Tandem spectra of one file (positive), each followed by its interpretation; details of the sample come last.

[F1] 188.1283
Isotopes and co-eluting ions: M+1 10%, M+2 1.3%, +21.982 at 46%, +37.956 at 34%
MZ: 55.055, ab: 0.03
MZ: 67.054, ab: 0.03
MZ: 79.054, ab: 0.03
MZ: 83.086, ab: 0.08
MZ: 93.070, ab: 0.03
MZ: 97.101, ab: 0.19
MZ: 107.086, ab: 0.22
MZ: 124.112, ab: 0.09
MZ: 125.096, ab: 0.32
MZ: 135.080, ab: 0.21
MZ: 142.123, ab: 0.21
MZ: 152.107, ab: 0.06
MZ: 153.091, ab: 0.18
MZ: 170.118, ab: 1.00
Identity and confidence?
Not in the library, but it fragments like Azelaic acid (O=C(O)CCCCCCCC(=O)O) offset by -0.9840 = +HN -O. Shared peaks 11, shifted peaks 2. So [M+H]+ of C9H17NO3. Most simply O replaced by NH (such as acid to amide), position undetermined. Treat the relationship as a lead only. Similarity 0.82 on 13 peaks. Retention time: 0.5 min. CE 30.
Peak assignments: 55.055 C4H7+ | 67.054 C5H7+ | 79.054 C6H7+ | 83.086 C6H11+ | 93.070 C7H9+ (C2H9NO3 lost) | 97.101 C7H13+ (C2H5NO3 lost) | 107.086 C8H11+ (CH7NO3 lost) | 124.112 C8H14N+ (CH2O2 + H2O lost) | 125.096 C8H13O+ (CH5NO2 lost) | 135.080 C9H11O+ (2 H2O + NH3 lost) | 142.123 C8H16NO+ (CH2O2 lost) | 152.107 C9H14NO+ (2 H2O lost) | 153.091 C9H13O2+ (H2O + NH3 lost) | 170.118 C9H16NO2+ (H2O lost)

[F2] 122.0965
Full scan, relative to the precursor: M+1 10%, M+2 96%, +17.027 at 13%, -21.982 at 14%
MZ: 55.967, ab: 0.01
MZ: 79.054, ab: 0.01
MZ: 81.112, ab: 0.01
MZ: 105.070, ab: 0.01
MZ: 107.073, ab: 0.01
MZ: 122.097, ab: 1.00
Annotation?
C8H12N+; most likely C8H11N as [M+H]+. No structure assigned. Class: Benzene and substituted derivatives. Retention time: 0.7 min. CE 30.
Possible structures for C8H11N [M+H]+ (probability): 2,5-Xylidine, Cc1ccc(C)c(N)c1: 34% | 3,5-Xylidine, Cc1cc(C)cc(N)c1: 7% | 2,3-Xylidine, Cc1cccc(N)c1C: 6% | 3,4-Dimethylaniline, Cc1ccc(N)cc1C: 5% | not listed: 48%
Peak assignments: 79.054 C6H7+ (C2H5N lost) | 105.070 C8H9+ (NH3 lost) | 107.073 C7H9N+• | 122.097 precursor

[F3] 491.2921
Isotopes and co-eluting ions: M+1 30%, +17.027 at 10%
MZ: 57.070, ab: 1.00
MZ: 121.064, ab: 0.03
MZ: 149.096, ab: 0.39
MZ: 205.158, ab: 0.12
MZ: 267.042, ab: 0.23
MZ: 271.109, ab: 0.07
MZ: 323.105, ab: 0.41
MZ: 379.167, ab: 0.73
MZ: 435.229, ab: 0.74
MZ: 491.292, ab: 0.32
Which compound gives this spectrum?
C28H44O5P+; most likely C28H43O5P as [M+H]+. No structure assigned. Retention time: 0.8 min. CE 30.
Peak assignments: 57.070 C4H9+ | 149.096 C10H13O+ | 205.158 C14H21O+ | 267.042 C12H12O5P+ | 271.109 C13H20O4P+ | 323.105 C16H20O5P+ | 379.167 C20H28O5P+ | 435.229 C24H36O5P+ (C4H8 lost) | 491.292 precursor

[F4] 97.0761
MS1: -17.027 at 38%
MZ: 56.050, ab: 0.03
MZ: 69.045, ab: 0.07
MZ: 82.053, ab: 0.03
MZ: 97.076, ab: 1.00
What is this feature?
Composition C5H9N2+; not identified further. Retention time: 0.8 min. CE 30.
Peak assignments: 56.050 C3H6N+ (C2H3N lost) | 69.045 C3H5N2+ (C2H4 lost) | 97.076 precursor

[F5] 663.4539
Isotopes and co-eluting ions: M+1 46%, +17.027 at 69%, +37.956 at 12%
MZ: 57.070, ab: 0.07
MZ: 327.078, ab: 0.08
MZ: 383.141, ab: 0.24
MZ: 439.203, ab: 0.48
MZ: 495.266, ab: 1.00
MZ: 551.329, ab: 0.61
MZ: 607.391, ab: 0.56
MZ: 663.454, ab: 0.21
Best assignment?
Neutral formula C42H63O4P ([M+H]+); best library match Tris(2,4-di-tert-butylphenyl)phosphate, SMILES c1c(C(C)(C)C)ccc(OP(=O)(Oc2ccc(C(C)(C)C)cc2C(C)(C)C)Oc2ccc(C(C)(C)C)cc2C(C)(C)C)c1C(C)(C)C. Belongs to Organic acids and derivatives / Organic phosphoric acids and derivatives. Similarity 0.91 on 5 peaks. Retention time: 0.8 min. CE 30.
Peak assignments: 383.141 C22H24O4P+ | 439.203 C26H32O4P+ | 495.266 C30H40O4P+ | 551.329 C34H48O4P+ | 607.391 C38H56O4P+ (C4H8 lost) | 663.454 precursor

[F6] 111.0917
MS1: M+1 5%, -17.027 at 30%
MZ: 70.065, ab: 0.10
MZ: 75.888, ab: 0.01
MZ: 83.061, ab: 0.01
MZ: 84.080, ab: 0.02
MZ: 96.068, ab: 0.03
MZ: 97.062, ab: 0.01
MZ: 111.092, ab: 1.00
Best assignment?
Composition C6H11N2+; not identified further. Retention time: 0.9 min. CE 30.
Peak assignments: 70.065 C4H8N+ (C2H3N lost) | 83.061 C4H7N2+ (C2H4 lost) | 84.080 C5H10N+ (HCN lost) | 111.092 precursor

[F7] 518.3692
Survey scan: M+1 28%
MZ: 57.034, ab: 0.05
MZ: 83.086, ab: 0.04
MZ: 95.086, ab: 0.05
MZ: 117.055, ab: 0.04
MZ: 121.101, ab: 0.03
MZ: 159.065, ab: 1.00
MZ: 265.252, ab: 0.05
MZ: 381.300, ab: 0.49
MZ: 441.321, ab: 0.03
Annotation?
Composition C27H52NO8+; not identified further. Retention time: 0.9 min. CE 30.
Peak assignments: 57.034 C3H5O+ | 95.086 C7H11+ | 117.055 C5H9O3+ | 159.065 C7H11O4+ | 265.252 C18H33O+ | 381.300 C23H41O4+

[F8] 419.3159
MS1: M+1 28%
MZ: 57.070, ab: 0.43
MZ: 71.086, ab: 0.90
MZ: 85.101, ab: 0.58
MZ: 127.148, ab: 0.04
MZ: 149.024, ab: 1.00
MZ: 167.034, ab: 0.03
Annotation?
Level 4: C26H43O4+. Retention time: 0.9 min. CE 30.
Peak assignments: 57.070 C4H9+ | 71.086 C5H11+ | 85.101 C6H13+ | 127.148 C9H19+ | 149.024 C8H5O3+

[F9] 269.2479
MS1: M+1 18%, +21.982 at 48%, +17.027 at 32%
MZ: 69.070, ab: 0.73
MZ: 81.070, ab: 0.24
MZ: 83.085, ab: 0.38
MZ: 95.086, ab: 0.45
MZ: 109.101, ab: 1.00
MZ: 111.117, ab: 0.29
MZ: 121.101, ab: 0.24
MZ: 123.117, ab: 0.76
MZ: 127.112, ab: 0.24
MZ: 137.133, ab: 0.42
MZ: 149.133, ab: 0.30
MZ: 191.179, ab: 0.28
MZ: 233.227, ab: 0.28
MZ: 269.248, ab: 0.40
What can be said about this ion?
C17H33O2+; most likely C17H32O2 as [M+H]+. No structure assigned. Retention time: 0.9 min. CE 30.
Possible structures for C17H32O2 [M+H]+ (probability): CC(O)CC1C(C)(O)CCC2C(C)(C)CCCC21C: 16% | not listed: 84%
Peak assignments: 69.070 C5H9+ | 81.070 C6H9+ | 83.085 C6H11+ | 95.086 C7H11+ | 109.101 C8H13+ | 111.117 C8H15+ | 121.101 C9H13+ | 123.117 C9H15+ | 127.112 C8H15O+ | 137.133 C10H17+ | 191.179 C14H23+ (C3H10O2 lost) | 233.227 C17H29+ (2 H2O lost) | 269.248 precursor

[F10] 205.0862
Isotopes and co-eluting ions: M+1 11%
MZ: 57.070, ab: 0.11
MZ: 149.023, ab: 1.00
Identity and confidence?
Composition C12H13O3+; not identified further. Retention time: 0.9 min. CE 30.
Possible structures for C12H14O4 [M+H-H2O]+ (probability): Monobutyl phthalate, CCCCOC(=O)c1ccccc1C(=O)O: 30% | not listed: 70%
Peak assignments: 57.070 C4H9+ | 149.023 C8H5O3+ (C4H8 lost)

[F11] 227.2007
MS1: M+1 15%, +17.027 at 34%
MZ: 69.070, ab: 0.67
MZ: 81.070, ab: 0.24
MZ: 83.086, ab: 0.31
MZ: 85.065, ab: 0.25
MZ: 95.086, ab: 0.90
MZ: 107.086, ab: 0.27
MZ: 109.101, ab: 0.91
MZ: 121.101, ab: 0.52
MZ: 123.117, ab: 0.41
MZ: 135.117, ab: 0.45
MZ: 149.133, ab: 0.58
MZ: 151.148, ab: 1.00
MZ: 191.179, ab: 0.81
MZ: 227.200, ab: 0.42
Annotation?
Composition C14H27O2+; not identified further. Retention time: 0.9 min. CE 30.
Peak assignments: 69.070 C5H9+ | 81.070 C6H9+ | 83.086 C6H11+ | 85.065 C5H9O+ | 95.086 C7H11+ | 107.086 C8H11+ | 109.101 C8H13+ | 121.101 C9H13+ | 123.117 C9H15+ | 149.133 C11H17+ (C3H10O2 lost) | 151.148 C11H19+ (C3H8O2 lost) | 191.179 C14H23+ (2 H2O lost) | 227.200 precursor

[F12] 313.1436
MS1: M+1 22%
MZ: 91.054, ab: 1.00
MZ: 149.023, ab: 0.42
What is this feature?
[M+H]+ of C19H20O4: Benzyl butyl phthalate, CCCCOC(=O)c1ccccc1C(=O)OCc1ccccc1, or an isomer much like it. Class: Benzene and substituted derivatives. Retention time: 0.9 min. CE 30.
Possible structures for C19H20O4 [M+H]+ (probability): Benzyl butyl phthalate, CCCCOC(=O)c1ccccc1C(=O)OCc1ccccc1: 94% | not listed: 6%
Peak assignments: 91.054 C7H7+ | 149.023 C8H5O3+

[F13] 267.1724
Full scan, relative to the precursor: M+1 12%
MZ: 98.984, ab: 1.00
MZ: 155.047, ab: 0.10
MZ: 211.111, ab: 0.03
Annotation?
Best structure, with high confidence: Tributyl phosphate, CCCCOP(=O)(OCCCC)OCCCC (C12H27O4P, [M+H]+). Class: Organic phosphoric acids and derivatives. Retention time: 0.9 min. CE 30.
Possible structures for C12H27O4P [M+H]+ (probability): Tributyl phosphate, CCCCOP(=O)(OCCCC)OCCCC: 91% | not listed: 9%
Peak assignments: 98.984 H4O4P+ | 155.047 C4H12O4P+

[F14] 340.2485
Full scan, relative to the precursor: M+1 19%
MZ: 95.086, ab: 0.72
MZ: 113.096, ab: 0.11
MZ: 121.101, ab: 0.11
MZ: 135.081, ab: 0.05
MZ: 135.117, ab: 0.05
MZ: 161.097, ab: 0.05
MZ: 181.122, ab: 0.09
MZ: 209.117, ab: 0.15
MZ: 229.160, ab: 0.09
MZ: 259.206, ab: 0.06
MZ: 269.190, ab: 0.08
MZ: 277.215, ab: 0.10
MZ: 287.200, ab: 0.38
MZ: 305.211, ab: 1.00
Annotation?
C19H34NO4+; most likely C19H30O4 as [M+NH4]+. No structure assigned. Retention time: 0.9 min. CE 30.
Peak assignments: 95.086 C7H11+ | 113.096 C7H13O+ | 121.101 C9H13+ | 135.081 C9H11O+ | 135.117 C10H15+ | 161.097 C11H13O+ | 181.122 C11H17O2+ | 209.117 C12H17O3+ | 229.160 C16H21O+ | 259.206 C18H27O+ (CH7NO3 lost) | 269.190 C19H25O+ (H9NO3 lost) | 287.200 C19H27O2+ (2 H2O + NH3 lost) | 305.211 C19H29O3+ (H2O + NH3 lost)

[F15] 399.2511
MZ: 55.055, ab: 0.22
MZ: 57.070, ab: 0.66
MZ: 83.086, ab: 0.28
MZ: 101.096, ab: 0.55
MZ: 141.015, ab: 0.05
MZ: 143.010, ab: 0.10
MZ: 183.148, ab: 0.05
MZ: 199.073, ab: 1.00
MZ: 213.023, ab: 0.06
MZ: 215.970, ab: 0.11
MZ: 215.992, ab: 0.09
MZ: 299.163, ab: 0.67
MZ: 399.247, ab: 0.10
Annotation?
Best structure, with high confidence: Tri(butoxyethyl)phosphate, CCCCOCCOP(=O)(OCCOCCCC)OCCOCCCC (C18H39O7P, [M+H]+). Class: Organic phosphoric acids and derivatives. Retention time: 0.9 min. CE 30.
Possible structures for C18H39O7P [M+H]+ (probability): Tri(butoxyethyl)phosphate, CCCCOCCOP(=O)(OCCOCCCC)OCCOCCCC: 95% | not listed: 5%
Peak assignments: 55.055 C4H7+ | 57.070 C4H9+ (*CCCC) | 83.086 C6H11+ | 101.096 C6H13O+ (*CCOCCCC) | 143.010 C2H8O5P+ | 199.073 C6H16O5P+ | 299.163 C12H28O6P+ (*OP(=O)(OCCOCCCC)OCCOCCCC) | 399.247 precursor

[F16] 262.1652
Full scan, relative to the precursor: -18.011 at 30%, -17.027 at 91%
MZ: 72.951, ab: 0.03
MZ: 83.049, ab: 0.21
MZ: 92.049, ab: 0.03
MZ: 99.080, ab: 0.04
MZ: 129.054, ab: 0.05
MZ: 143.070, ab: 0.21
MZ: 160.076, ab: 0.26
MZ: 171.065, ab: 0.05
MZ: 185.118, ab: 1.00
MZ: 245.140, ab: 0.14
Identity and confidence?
Composition C12H24NO5+; not identified further. Retention time: 0.9 min. CE 30.
Peak assignments: 83.049 C5H7O+ | 99.080 C6H11O+ | 129.054 C6H9O3+ | 143.070 C7H11O3+ | 160.076 C10H10NO+ | 185.118 C10H17O3+ (C2H7NO2 lost)

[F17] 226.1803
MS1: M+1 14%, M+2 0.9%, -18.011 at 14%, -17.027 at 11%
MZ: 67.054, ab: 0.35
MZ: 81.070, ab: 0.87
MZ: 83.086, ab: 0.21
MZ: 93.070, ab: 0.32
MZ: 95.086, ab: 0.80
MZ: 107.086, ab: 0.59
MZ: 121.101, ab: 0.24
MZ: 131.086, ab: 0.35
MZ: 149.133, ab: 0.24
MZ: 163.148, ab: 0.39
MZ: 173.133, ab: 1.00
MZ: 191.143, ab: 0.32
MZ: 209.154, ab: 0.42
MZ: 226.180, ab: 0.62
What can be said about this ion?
Composition C13H24NO2+; not identified further. Retention time: 0.9 min. CE 30.
Peak assignments: 67.054 C5H7+ | 81.070 C6H9+ | 83.086 C6H11+ | 93.070 C7H9+ | 95.086 C7H11+ | 107.086 C8H11+ | 121.101 C9H13+ | 131.086 C10H11+ (C3H13NO2 lost) | 149.133 C11H17+ (C2H7NO2 lost) | 163.148 C12H19+ (CH5NO2 lost) | 173.133 C13H17+ (2 H2O + NH3 lost) | 191.143 C13H19O+ (H2O + NH3 lost) | 209.154 C13H21O2+ (NH3 lost) | 226.180 precursor

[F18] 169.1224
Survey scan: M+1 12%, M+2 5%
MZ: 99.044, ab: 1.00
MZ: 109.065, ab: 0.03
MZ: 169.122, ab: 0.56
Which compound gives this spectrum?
Composition C10H17O2+; not identified further. Possibly formed in the source. Retention time: 1.0 min. CE 30.
Peak assignments: 99.044 C5H7O2+ (C5H10 lost) | 169.122 precursor

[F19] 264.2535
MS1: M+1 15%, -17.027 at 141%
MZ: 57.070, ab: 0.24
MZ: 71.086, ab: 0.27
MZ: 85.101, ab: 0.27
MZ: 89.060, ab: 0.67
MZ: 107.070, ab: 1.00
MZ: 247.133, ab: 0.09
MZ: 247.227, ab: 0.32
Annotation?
C14H34NO3+; most likely C14H30O3 as [M+NH4]+. No structure assigned. Retention time: 1.0 min. CE 30.
Possible structures for C14H30O3 [M+NH4]+ (probability): 2-(2-decoxyethoxy)ethanol, CCCCCCCCCCOCCOCCO: 24% | 2-[2-(8-methylnonoxy)ethoxy]ethanol, CC(C)CCCCCCCOCCOCCO: 8% | 2-[2-(7-methylnonoxy)ethoxy]ethanol, CCC(C)CCCCCCOCCOCCO: 4% | not listed: 64%
Peak assignments: 57.070 C4H9+ | 71.086 C5H11+ | 85.101 C6H13+ | 107.070 C4H11O3+ | 247.227 C14H31O3+ (NH3 lost)

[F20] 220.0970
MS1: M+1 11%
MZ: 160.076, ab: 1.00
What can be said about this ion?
Composition C12H14NO3+; not identified further. Retention time: 1.0 min. CE 30.
Peak assignments: 160.076 C10H10NO+ (C2H4O2 lost)

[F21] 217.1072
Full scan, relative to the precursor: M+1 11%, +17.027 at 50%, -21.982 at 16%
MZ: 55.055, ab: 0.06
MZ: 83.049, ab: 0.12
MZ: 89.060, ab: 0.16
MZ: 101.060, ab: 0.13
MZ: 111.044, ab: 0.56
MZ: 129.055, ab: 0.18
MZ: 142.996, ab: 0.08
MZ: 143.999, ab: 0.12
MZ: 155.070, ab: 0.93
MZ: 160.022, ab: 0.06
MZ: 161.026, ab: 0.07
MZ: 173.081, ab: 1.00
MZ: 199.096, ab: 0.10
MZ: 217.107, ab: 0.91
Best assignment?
Composition C10H17O5+; not identified further. Retention time: 1.0 min. CE 30.
Peak assignments: 55.055 C4H7+ | 83.049 C5H7O+ | 89.060 C4H9O2+ | 101.060 C5H9O2+ | 111.044 C6H7O2+ | 129.055 C6H9O3+ (C4H8O2 lost) | 155.070 C8H11O3+ (C2H6O2 lost) | 173.081 C8H13O4+ (C2H4O lost) | 199.096 C10H15O4+ (H2O lost) | 217.107 precursor

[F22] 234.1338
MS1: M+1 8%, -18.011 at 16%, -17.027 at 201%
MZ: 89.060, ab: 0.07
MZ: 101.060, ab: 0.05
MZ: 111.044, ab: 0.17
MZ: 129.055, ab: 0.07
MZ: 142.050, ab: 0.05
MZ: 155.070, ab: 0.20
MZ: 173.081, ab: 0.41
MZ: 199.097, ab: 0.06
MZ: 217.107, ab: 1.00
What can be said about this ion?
Composition C10H20NO5+; not identified further. Retention time: 1.0 min. CE 30.
Peak assignments: 89.060 C4H9O2+ | 101.060 C5H9O2+ | 111.044 C6H7O2+ | 129.055 C6H9O3+ | 155.070 C8H11O3+ (C2H9NO2 lost) | 173.081 C8H13O4+ (C2H7NO lost) | 199.097 C10H15O4+ (H2O + NH3 lost) | 217.107 C10H17O5+ (NH3 lost)

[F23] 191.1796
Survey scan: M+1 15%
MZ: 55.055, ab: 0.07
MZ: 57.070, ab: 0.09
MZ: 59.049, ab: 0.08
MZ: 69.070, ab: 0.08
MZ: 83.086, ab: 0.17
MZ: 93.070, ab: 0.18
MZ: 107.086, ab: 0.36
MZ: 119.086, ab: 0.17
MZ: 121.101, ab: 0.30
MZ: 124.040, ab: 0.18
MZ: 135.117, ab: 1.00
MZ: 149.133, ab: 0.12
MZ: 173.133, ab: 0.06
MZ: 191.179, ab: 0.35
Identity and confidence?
Composition C14H23+; not identified further. Possibly formed in the source. Retention time: 1.0 min. CE 30.
Peak assignments: 55.055 C4H7+ | 57.070 C4H9+ | 69.070 C5H9+ | 83.086 C6H11+ | 93.070 C7H9+ (C7H14 lost) | 107.086 C8H11+ (C6H12 lost) | 119.086 C9H11+ (C5H12 lost) | 121.101 C9H13+ (C5H10 lost) | 135.117 C10H15+ (C4H8 lost) | 149.133 C11H17+ (C3H6 lost) | 191.179 precursor

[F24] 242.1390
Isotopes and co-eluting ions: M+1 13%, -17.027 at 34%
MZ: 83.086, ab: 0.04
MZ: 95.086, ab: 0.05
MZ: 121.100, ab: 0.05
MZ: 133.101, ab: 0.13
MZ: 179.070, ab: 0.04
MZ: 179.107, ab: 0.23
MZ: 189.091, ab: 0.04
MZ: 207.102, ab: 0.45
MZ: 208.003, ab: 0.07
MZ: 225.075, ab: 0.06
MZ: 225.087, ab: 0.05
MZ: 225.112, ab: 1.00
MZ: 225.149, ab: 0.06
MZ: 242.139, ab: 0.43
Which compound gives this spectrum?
Composition C12H20NO4+; not identified further. Retention time: 1.0 min. CE 30.
Peak assignments: 83.086 C6H11+ | 95.086 C7H11+ | 121.100 C9H13+ | 133.101 C10H13+ | 179.070 C10H11O3+ (C2H9NO lost) | 179.107 C11H15O2+ (CH5NO2 lost) | 207.102 C12H15O3+ (H2O + NH3 lost) | 225.112 C12H17O4+ (NH3 lost) | 242.139 precursor

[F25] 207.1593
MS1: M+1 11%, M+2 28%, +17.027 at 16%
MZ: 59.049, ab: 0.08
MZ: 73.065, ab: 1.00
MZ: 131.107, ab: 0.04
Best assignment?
C10H23O4+; most likely C10H22O4 as [M+H]+. No structure assigned. Class: Organooxygen compounds. Retention time: 1.0 min. CE 30.
Possible structures for C10H22O4 [M+H]+ (probability): COCC(C)OCC(C)OCC(C)O: 44% | 2-[2-(2-methoxypropoxy)propoxy]propan-1-ol, COC(C)COC(C)COC(C)CO: 4% | not listed: 52%
Peak assignments: 59.049 C3H7O+ | 73.065 C4H9O+ | 131.107 C7H15O2+ (C3H8O2 lost)

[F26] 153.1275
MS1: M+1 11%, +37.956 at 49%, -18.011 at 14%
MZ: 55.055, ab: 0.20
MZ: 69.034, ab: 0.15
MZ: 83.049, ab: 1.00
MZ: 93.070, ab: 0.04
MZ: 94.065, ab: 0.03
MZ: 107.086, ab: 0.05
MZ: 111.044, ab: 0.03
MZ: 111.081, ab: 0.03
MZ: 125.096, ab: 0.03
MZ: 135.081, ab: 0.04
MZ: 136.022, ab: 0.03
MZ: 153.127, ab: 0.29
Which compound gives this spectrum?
Composition C10H17O+; not identified further. Retention time: 1.0 min. CE 30.
Peak assignments: 55.055 C4H7+ (C6H10O lost) | 69.034 C4H5O+ (C6H12 lost) | 83.049 C5H7O+ (C5H10 lost) | 107.086 C8H11+ (C2H6O lost) | 153.127 precursor

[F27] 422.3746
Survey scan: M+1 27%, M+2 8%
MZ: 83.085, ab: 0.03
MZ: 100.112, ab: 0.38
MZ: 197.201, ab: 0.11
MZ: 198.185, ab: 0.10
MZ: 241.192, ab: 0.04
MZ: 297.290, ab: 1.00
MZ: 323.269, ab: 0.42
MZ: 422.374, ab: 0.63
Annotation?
C25H48N3O2+; most likely C25H47N3O2 as [M+H]+. No structure assigned. Retention time: 1.0 min. CE 30.
Possible structures for C25H47N3O2 [M+H]+ (probability): O=C(CCCCCCCCCCCNC(=O)NC1CCCCC1)NC1CCCCC1 (in silico): 23% | not listed: 77%
Peak assignments: 100.112 C6H14N+ | 197.201 C12H25N2+ | 198.185 C12H24NO+ | 297.290 C18H37N2O+ | 323.269 C19H35N2O2+ (C6H13N lost) | 422.374 precursor

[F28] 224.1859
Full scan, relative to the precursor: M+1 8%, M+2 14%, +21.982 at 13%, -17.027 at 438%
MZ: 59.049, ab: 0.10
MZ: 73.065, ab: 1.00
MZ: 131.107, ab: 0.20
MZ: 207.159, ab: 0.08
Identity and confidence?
C10H26NO4+; most likely C10H22O4 as [M+NH4]+. No structure assigned. Class: Organooxygen compounds. Retention time: 1.0 min. CE 30.
Possible structures for C10H22O4 [M+NH4]+ (probability): COCC(C)OCC(C)OCC(C)O: 25% | not listed: 75%
Peak assignments: 59.049 C3H7O+ | 73.065 C4H9O+ | 131.107 C7H15O2+ (C3H11NO2 lost) | 207.159 C10H23O4+ (NH3 lost)

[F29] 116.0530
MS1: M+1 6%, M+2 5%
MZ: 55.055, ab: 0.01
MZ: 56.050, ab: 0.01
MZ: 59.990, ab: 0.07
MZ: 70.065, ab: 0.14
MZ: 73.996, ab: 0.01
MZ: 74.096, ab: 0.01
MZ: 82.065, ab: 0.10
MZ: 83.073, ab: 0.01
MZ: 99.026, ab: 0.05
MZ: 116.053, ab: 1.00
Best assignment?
Composition C5H10NS+; not identified further. Retention time: 1.0 min. CE 30.
Peak assignments: 55.055 C4H7+ (CH3NS lost) | 56.050 C3H6N+ (C2H4S lost) | 59.990 CH2NS+ (C4H8 lost) | 70.065 C4H8N+ (CH2S lost) | 82.065 C5H8N+ (H2S lost) | 99.026 C5H7S+ (NH3 lost) | 116.053 precursor

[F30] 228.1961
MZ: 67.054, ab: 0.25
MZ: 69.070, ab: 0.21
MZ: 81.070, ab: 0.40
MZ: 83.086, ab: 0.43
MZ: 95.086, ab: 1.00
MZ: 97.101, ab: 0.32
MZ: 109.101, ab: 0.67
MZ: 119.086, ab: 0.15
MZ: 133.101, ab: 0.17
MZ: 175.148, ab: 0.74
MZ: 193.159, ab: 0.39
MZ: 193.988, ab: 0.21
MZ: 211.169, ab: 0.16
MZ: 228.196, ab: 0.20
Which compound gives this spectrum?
Composition C13H26NO2+; not identified further. Class: Fatty Acyls. Retention time: 1.0 min. CE 30.
Peak assignments: 67.054 C5H7+ | 69.070 C5H9+ | 81.070 C6H9+ | 83.086 C6H11+ | 95.086 C7H11+ | 97.101 C7H13+ | 109.101 C8H13+ | 119.086 C9H11+ | 133.101 C10H13+ (C3H13NO2 lost) | 175.148 C13H19+ (2 H2O + NH3 lost) | 193.159 C13H21O+ (H2O + NH3 lost) | 211.169 C13H23O2+ (NH3 lost) | 228.196 precursor

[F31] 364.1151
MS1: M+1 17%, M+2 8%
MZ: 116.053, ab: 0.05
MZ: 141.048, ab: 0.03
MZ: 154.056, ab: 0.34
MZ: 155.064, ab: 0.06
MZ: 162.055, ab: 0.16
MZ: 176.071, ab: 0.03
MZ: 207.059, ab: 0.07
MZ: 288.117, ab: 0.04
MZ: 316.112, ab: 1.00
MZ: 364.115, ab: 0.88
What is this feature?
C17H22N3O2S2+; most likely C17H21N3O2S2 as [M+H]+. No structure assigned. Retention time: 1.0 min. CE 30.
Peak assignments: 116.053 C5H10NS+ | 154.056 C7H10N2S+• | 155.064 C7H11N2S+ | 162.055 C9H8NO2+ | 207.059 C10H11N2OS+ | 288.117 C15H18N3OS+ (C2H4OS lost) | 316.112 C16H18N3O2S+ (CH4S lost) | 364.115 precursor

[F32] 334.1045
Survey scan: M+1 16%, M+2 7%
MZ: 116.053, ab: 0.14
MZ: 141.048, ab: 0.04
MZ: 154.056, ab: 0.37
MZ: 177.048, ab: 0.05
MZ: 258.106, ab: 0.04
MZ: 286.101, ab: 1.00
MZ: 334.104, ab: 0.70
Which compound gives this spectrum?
C16H20N3OS2+; most likely C16H19N3OS2 as [M+H]+. No structure assigned. Retention time: 1.0 min. CE 30.
Peak assignments: 116.053 C5H10NS+ | 154.056 C7H10N2S+• | 177.048 C9H9N2S+ | 286.101 C15H16N3OS+ (CH4S lost) | 334.104 precursor

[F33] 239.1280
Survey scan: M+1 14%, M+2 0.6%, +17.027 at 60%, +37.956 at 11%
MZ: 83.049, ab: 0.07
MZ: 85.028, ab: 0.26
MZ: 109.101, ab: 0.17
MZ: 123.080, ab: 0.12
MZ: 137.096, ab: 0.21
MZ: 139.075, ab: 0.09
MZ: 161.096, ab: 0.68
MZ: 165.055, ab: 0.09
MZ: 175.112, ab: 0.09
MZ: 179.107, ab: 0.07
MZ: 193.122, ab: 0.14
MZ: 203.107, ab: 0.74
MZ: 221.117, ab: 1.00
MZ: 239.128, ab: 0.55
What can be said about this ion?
Composition C13H19O4+; not identified further. Retention time: 1.0 min. CE 30.
Peak assignments: 83.049 C5H7O+ | 85.028 C4H5O2+ | 109.101 C8H13+ | 123.080 C8H11O+ | 137.096 C9H13O+ | 139.075 C8H11O2+ | 161.096 C11H13O+ (C2H6O3 lost) | 165.055 C9H9O3+ (C4H10O lost) | 175.112 C12H15O+ (CH2O2 + H2O lost) | 179.107 C11H15O2+ (C2H4O2 lost) | 193.122 C12H17O2+ (CH2O2 lost) | 203.107 C13H15O2+ (2 H2O lost) | 221.117 C13H17O3+ (H2O lost) | 239.128 precursor

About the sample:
Species: Arabidopsis thaliana
Acquired on: Thermo Q Exactive HF hybrid Orbitrap
Sample: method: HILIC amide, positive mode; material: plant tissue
Study: Arabidopsis Nit1 knockout metabolomics
